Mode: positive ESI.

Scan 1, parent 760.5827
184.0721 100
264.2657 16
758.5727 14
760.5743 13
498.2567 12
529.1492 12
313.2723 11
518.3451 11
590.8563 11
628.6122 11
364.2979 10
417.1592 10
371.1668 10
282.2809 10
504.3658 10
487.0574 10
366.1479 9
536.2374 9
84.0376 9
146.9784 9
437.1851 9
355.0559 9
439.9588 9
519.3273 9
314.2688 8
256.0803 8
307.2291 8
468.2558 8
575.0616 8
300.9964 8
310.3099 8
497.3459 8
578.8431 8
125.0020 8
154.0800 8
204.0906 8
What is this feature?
[M+H]+ of PC 34:1, C42H82NO8P. It comes off at 6.8 min.
Assigned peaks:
  310.3099 C20H40NO+
  313.2723 C19H37O3+
  314.2688 C18H36NO3+

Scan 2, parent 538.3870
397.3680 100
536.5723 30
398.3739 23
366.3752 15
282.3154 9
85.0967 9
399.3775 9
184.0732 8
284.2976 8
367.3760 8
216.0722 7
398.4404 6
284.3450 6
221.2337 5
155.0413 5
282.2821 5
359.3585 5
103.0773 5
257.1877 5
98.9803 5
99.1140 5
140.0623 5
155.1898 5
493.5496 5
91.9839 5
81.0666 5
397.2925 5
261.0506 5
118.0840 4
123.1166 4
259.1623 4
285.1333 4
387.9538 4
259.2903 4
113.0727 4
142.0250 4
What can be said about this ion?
Ion formula C27H57NO7P+; adduct and structure open. Class: Glycerophospholipids. It comes off at 8.8 min.
Assigned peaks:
  123.1166 C9H15+
  282.3154 C19H40N+
  397.3680 C25H49O3+

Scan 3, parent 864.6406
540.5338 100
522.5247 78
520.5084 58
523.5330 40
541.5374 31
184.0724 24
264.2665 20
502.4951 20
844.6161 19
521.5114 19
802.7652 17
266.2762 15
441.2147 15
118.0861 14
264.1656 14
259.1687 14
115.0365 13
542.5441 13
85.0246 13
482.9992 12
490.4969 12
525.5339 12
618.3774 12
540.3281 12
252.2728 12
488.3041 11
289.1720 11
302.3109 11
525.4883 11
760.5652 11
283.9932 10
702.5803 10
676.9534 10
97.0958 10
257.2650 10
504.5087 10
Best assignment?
Likely formula C46H89NO13 ([M+H]+, ion C46H90NO13+). Class: Sphingolipids. It comes off at 11.0 min.
Assigned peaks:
  118.0861 C5H12NO2+
  259.1687 C17H23O2+
  264.2665 C18H34N+
  488.3041 C21H46NO11+
  490.4969 C33H64NO+
  502.4951 C34H64NO+
  520.5084 C34H66NO2+
  522.5247 C34H68NO2+
  525.4883 C33H65O4+
  540.5338 C34H70NO3+
  542.5441 C38H70O+•

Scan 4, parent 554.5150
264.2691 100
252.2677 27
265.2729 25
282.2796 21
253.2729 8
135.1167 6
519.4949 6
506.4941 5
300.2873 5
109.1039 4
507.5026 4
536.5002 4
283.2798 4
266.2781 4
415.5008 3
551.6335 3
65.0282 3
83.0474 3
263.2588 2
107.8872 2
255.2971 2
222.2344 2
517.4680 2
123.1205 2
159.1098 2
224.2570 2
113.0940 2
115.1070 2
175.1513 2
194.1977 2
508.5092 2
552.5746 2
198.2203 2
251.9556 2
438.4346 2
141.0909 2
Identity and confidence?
Likely formula C34H67NO4 ([M+H]+, ion C34H68NO4+). It comes off at 12.2 min.
Assigned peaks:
  135.1167 C10H15+
  252.2677 C17H34N+
  264.2691 C18H34N+
  282.2796 C18H36NO+
  506.4941 C33H64NO2+

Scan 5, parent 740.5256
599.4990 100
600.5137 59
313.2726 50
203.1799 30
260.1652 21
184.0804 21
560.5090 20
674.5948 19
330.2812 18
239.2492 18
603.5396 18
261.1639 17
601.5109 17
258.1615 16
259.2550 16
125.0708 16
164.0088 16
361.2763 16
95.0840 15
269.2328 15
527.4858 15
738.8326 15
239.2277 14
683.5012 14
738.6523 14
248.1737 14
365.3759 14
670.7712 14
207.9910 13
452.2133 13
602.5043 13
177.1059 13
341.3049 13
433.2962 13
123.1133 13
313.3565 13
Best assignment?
Level 3: PE 36:4 | C41H74NO8P | [M+H]+. It comes off at 13.1 min.
Assigned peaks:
  203.1799 C15H23+
  207.9910 C9H5O4P+•
  260.1652 C16H22NO2+
  261.1639 C20H21+
  313.2726 C19H37O3+
  341.3049 C21H41O3+
  361.2763 C26H35N+•
  365.3759 C25H49O+
  433.2962 C26H41O5+
  599.4990 C39H67O4+
  600.5137 C35H71NO4P+
  683.5012 C39H72O7P+

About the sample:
Study organism: Pseudomonas aeruginosa group
Instrument: maXis
Sample: health: cystic fibrosis; setting: pH 5; material: sputum culture in artificial CF medium
Study: WinCF pH Experiments
MassIVE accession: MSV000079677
